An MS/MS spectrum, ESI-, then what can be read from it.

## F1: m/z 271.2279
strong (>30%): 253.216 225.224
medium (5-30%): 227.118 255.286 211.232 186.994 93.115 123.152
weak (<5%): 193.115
Composition C16H31O3-; not identified further.

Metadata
Mass spectrometer: LTQ-FT
